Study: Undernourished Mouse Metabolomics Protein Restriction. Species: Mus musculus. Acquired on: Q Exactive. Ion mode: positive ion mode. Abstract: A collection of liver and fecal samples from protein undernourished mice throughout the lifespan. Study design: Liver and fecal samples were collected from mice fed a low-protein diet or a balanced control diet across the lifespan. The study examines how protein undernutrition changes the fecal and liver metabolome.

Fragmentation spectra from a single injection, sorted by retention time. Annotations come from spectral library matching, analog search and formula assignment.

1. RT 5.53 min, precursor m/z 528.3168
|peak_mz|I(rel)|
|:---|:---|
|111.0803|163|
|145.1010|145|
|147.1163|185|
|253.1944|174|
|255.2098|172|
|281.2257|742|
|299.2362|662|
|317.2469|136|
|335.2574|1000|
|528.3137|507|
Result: Ion C27H46NO9+, likely [M+NH4]+ of C27H42O9; structure open.
Assigned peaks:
m/z 111.0803 C7H11O+
m/z 145.1010 C11H13+
m/z 147.1163 C11H15+
m/z 253.1944 C19H25+
m/z 255.2098 C19H27+
m/z 281.2257 C21H29+
m/z 299.2362 C21H31O+
m/z 317.2469 C21H33O2+
m/z 335.2574 C21H35O3+
m/z 528.3137 C27H46NO9+ precursor

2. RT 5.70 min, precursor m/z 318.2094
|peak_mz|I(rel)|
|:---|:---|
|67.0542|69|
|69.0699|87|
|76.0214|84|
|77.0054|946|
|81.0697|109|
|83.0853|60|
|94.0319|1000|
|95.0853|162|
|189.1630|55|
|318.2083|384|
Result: Composition C16H32NO3S+; not identified further.
Assigned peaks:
m/z 67.0542 C5H7+
m/z 69.0699 C5H9+
m/z 76.0214 C2H6NS+
m/z 77.0054 C2H5OS+
m/z 81.0697 C6H9+
m/z 83.0853 C6H11+
m/z 94.0319 C2H8NOS+
m/z 95.0853 C7H11+
m/z 189.1630 C14H21+
m/z 318.2083 C16H32NO3S+ precursor

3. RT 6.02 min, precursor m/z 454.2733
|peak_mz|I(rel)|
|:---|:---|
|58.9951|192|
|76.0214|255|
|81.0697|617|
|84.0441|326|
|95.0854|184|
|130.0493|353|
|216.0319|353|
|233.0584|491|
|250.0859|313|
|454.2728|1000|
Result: Ion C23H40N3O4S+, likely [M+H]+ of C23H39N3O4S; structure open.
Assigned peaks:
m/z 58.9951 C2H3S+
m/z 76.0214 C2H6NS+
m/z 81.0697 C6H9+
m/z 84.0441 C4H6NO+
m/z 95.0854 C7H11+
m/z 130.0493 C5H8NO3+
m/z 216.0319 C8H10NO4S+
m/z 250.0859 C8H16N3O4S+
m/z 454.2728 C23H40N3O4S+ precursor
Ranked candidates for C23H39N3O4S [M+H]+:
CC(C)=CCCC(C)=CCCC(C)=CCSCC(N)C(=O)NC(CCC(N)=O)C(=O)O (in silico), p=0.20
other, p=0.80

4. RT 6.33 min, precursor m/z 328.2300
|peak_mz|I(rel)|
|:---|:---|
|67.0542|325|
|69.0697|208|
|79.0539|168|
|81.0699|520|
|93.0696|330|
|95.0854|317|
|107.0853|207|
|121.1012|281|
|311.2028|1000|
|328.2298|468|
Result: Composition C18H34NO2S+; not identified further.
Assigned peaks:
m/z 67.0542 C5H7+
m/z 69.0697 C5H9+
m/z 79.0539 C6H7+
m/z 81.0699 C6H9+
m/z 93.0696 C7H9+
m/z 95.0854 C7H11+
m/z 107.0853 C8H11+
m/z 121.1012 C9H13+
m/z 311.2028 C18H31O2S+ (NH3 lost)
m/z 328.2298 C18H34NO2S+ precursor

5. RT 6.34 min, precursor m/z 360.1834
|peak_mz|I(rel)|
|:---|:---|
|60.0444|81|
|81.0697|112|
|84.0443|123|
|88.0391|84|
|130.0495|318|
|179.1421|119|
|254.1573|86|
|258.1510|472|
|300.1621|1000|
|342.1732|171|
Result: Ion C17H30NO5S+, likely [M+H]+ of C17H29NO5S; structure open.
Assigned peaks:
m/z 60.0444 C2H6NO+
m/z 81.0697 C6H9+
m/z 84.0443 C4H6NO+
m/z 88.0391 C3H6NO2+
m/z 130.0495 C5H8NO3+
m/z 179.1421 C12H19O+
m/z 254.1573 C14H24NOS+
m/z 258.1510 C13H24NO2S+
m/z 300.1621 C15H26NO3S+ (C2H4O2 lost)
m/z 342.1732 C17H28NO4S+ (H2O lost)
Ranked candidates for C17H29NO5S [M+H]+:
CCCCCCCCC1OC(=O)CC1SCC(NC(C)=O)C(=O)O (in silico), p=0.17
other, p=0.83

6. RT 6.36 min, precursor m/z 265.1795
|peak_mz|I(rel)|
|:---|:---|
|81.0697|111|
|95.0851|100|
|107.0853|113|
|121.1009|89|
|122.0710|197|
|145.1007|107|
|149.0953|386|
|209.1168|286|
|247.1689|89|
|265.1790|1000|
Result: Composition C16H25O3+; not identified further.
Assigned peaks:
m/z 81.0697 C6H9+
m/z 95.0851 C7H11+
m/z 107.0853 C8H11+
m/z 121.1009 C9H13+
m/z 145.1007 C11H13+
m/z 149.0953 C10H13O+
m/z 209.1168 C12H17O3+ (C4H8 lost)
m/z 247.1689 C16H23O2+ (H2O lost)
m/z 265.1790 C16H25O3+ precursor
Ranked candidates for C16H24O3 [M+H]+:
dinor-OPDA, CCC=CCC1C(=O)C=CC1CCCCCC(=O)O, p=0.18
other, p=0.82

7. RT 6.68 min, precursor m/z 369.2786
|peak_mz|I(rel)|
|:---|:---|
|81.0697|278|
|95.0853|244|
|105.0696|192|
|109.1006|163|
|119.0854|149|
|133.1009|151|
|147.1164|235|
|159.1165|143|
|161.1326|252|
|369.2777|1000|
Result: The ion is best explained as C25H37O2+.
Assigned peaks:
m/z 81.0697 C6H9+
m/z 95.0853 C7H11+
m/z 105.0696 C8H9+
m/z 109.1006 C8H13+
m/z 119.0854 C9H11+
m/z 133.1009 C10H13+
m/z 147.1164 C11H15+
m/z 159.1165 C12H15+
m/z 161.1326 C12H17+
m/z 369.2777 C25H37O2+ precursor

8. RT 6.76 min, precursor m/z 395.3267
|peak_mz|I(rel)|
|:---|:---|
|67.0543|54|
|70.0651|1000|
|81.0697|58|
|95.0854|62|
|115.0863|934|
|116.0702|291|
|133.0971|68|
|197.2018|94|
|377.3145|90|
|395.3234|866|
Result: Tentative: FA 18:2 amide of ornithine (C23H42N2O3, [M+H]+).
Assigned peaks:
m/z 67.0543 C5H7+
m/z 70.0651 C4H8N+
m/z 81.0697 C6H9+
m/z 95.0854 C7H11+
m/z 115.0863 C5H11N2O+
m/z 116.0702 C5H10NO2+
m/z 133.0971 C5H13N2O2+
m/z 395.3234 C23H43N2O3+ precursor

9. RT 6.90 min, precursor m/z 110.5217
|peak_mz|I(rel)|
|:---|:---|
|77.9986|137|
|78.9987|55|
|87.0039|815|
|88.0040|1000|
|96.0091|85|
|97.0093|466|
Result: No confident match or formula.

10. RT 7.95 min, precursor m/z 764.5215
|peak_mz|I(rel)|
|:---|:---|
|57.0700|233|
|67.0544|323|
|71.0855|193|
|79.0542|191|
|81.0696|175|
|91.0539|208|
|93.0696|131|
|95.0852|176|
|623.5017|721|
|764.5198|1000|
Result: Composition C43H75NO8P+; not identified further.
Assigned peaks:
m/z 57.0700 C4H9+
m/z 67.0544 C5H7+
m/z 71.0855 C5H11+
m/z 79.0542 C6H7+
m/z 81.0696 C6H9+
m/z 91.0539 C7H7+
m/z 93.0696 C7H9+
m/z 95.0852 C7H11+
m/z 623.5017 C41H67O4+
m/z 764.5198 C43H75NO8P+ precursor

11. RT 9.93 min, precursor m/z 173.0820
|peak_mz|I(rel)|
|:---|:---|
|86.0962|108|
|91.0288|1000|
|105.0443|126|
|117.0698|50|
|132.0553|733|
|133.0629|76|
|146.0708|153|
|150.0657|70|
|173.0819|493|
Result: Composition C9H9N4+; not identified further.
Assigned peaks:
m/z 91.0288 C5H3N2+ (C4H6N2 lost)
m/z 105.0443 C6H5N2+ (C3H4N2 lost)
m/z 132.0553 C7H6N3+ (C2H3N lost)
m/z 146.0708 C8H8N3+ (HCN lost)
m/z 173.0819 C9H9N4+ precursor
